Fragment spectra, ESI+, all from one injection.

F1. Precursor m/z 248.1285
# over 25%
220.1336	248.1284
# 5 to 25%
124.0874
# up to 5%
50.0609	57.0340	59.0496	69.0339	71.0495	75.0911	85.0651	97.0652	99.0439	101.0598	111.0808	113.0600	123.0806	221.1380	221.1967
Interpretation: Composition C14H18NO3+; not identified further. Observed at 237 s.
Assigned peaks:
  m/z 248.1284 precursor
  m/z 220.1336 C13H18NO2+ loss of CO
  m/z 113.0600 C6H9O2+
  m/z 111.0808 C7H11O+
  m/z 101.0598 C5H9O2+
  m/z 99.0439 C5H7O2+
  m/z 97.0652 C6H9O+
  m/z 85.0651 C5H9O+
  m/z 71.0495 C4H7O+
  m/z 69.0339 C4H5O+
  m/z 59.0496 C3H7O+
  m/z 57.0340 C3H5O+

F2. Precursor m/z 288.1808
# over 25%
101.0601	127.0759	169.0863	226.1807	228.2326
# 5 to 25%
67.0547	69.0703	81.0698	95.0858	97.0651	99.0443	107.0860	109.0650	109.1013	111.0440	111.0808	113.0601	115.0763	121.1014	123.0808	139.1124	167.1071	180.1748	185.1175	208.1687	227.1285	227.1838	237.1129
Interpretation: Composition C14H26NO5+; not identified further. Observed at 236 s.
Assigned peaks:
  m/z 227.1285 C12H19O4+ loss of C2H7NO
  m/z 226.1807 C13H24NO2+ loss of CH2O3
  m/z 185.1175 C10H17O3+
  m/z 180.1748 C12H22N+
  m/z 169.0863 C9H13O3+
  m/z 167.1071 C10H15O2+
  m/z 139.1124 C9H15O+
  m/z 127.0759 C7H11O2+
  m/z 121.1014 C9H13+
  m/z 115.0763 C6H11O2+
  m/z 113.0601 C6H9O2+
  m/z 111.0808 C7H11O+
  m/z 111.0440 C6H7O2+
  m/z 109.1013 C8H13+
  m/z 109.0650 C7H9O+
  m/z 107.0860 C8H11+
  m/z 101.0601 C5H9O2+
  m/z 99.0443 C5H7O2+
  m/z 97.0651 C6H9O+
  m/z 95.0858 C7H11+
  m/z 81.0698 C6H9+
  m/z 69.0703 C5H9+
  m/z 67.0547 C5H7+

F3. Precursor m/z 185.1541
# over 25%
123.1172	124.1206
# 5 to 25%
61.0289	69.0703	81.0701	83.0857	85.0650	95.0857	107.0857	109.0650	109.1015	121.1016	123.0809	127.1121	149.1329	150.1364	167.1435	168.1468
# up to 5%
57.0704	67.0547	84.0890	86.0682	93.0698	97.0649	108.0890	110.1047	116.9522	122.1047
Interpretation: Likely formula C11H20O2 ([M+H]+, ion C11H21O2+). Observed at 236 s.
Assigned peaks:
  m/z 167.1435 C11H19O+ loss of H2O
  m/z 149.1329 C11H17+ loss of 2 H2O
  m/z 127.1121 C8H15O+ loss of C3H6O
  m/z 123.1172 C9H15+ loss of C2H6O2
  m/z 121.1016 C9H13+ loss of C2H8O2
  m/z 109.1015 C8H13+ loss of C3H8O2
  m/z 107.0857 C8H11+ loss of C3H10O2
  m/z 95.0857 C7H11+ loss of C4H10O2
  m/z 85.0650 C5H9O+
  m/z 83.0857 C6H11+
  m/z 81.0701 C6H9+
  m/z 69.0703 C5H9+
  m/z 67.0547 C5H7+
  m/z 61.0289 C2H5O2+

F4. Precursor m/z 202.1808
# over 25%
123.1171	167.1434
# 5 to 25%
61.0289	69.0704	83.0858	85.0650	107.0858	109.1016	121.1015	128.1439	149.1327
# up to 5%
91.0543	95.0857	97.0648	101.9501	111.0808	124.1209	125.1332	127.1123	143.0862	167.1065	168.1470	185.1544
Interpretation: Composition C11H24NO2+; not identified further. Observed at 236 s.
Assigned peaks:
  m/z 185.1544 C11H21O2+ loss of NH3
  m/z 167.1434 C11H19O+ loss of H2O + NH3
  m/z 149.1327 C11H17+ loss of 2 H2O + NH3
  m/z 123.1171 C9H15+ loss of C2H9NO2
  m/z 121.1015 C9H13+ loss of C2H11NO2
  m/z 109.1016 C8H13+ loss of C3H11NO2
  m/z 107.0858 C8H11+ loss of C3H13NO2
  m/z 97.0648 C6H9O+
  m/z 95.0857 C7H11+
  m/z 85.0650 C5H9O+
  m/z 83.0858 C6H11+
  m/z 69.0704 C5H9+
  m/z 61.0289 C2H5O2+

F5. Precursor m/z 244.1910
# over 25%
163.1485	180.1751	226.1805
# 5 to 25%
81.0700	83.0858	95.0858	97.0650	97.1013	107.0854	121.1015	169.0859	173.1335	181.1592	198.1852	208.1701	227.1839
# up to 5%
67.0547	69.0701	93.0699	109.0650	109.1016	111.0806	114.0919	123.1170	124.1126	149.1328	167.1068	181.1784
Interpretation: Likely formula C13H25NO3 ([M+H]+, ion C13H26NO3+). Class: Fatty Acyls. Observed at 236 s.
Assigned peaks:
  m/z 226.1805 C13H24NO2+ loss of H2O
  m/z 208.1701 C13H22NO+ loss of 2 H2O
  m/z 198.1852 C12H24NO+ loss of CH2O2
  m/z 181.1592 C12H21O+ loss of CH5NO2
  m/z 180.1751 C12H22N+ loss of CH2O2 + H2O
  m/z 173.1335 C13H17+ loss of H9NO3
  m/z 167.1068 C10H15O2+ loss of C3H11NO
  m/z 163.1485 C12H19+ loss of CH7NO3
  m/z 149.1328 C11H17+ loss of C2H9NO3
  m/z 121.1015 C9H13+
  m/z 111.0806 C7H11O+
  m/z 109.1016 C8H13+
  m/z 107.0854 C8H11+
  m/z 97.1013 C7H13+
  m/z 97.0650 C6H9O+
  m/z 95.0858 C7H11+
  m/z 93.0699 C7H9+
  m/z 83.0858 C6H11+
  m/z 81.0700 C6H9+
Candidates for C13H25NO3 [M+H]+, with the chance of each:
  13-amino-13-oxotridecanoic acid, NC(=O)CCCCCCCCCCCC(=O)O (in silico), p=21%
  other, p=79%

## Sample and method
Organism or sample type: Homo sapiens
Acquired on: Q Exactive
Preparation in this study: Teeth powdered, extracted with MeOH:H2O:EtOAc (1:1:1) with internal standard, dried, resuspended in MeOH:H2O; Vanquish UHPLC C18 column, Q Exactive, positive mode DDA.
Treatment: peroxymonosulfate bleaching
Material: tooth crown (enamel and dentin)
Method: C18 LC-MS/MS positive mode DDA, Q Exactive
Data set: phase 3 300 human teeth samples
